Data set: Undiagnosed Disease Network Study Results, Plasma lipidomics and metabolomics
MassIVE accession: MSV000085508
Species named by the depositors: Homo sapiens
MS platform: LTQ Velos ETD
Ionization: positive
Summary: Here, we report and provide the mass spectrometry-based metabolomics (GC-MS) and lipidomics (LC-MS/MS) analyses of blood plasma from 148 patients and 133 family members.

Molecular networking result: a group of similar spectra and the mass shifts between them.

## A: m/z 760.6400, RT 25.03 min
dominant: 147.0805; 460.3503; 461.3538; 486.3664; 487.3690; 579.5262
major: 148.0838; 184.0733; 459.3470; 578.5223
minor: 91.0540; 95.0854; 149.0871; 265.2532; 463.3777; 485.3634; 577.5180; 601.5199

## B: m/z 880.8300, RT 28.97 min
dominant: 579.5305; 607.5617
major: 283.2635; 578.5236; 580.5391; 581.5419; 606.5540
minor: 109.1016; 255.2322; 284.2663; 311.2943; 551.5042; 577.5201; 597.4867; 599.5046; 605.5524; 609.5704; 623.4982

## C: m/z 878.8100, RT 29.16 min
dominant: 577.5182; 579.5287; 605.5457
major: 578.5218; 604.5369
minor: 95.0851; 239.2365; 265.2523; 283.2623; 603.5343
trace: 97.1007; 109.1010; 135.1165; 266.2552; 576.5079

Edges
B = C +H2 (2.0200)
C = A +C8H22 (118.1700)

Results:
C: triacylglycerol; TG 52:1; C55H104O6; [M+NH4]+. Only the total of carbons and double bonds is known.
B: triacylglycerol; TG 52:0; C55H106O6; [M+NH4]+.
A: Level 3: TG 44:4 | C47H82O6 | [M+NH4]+.
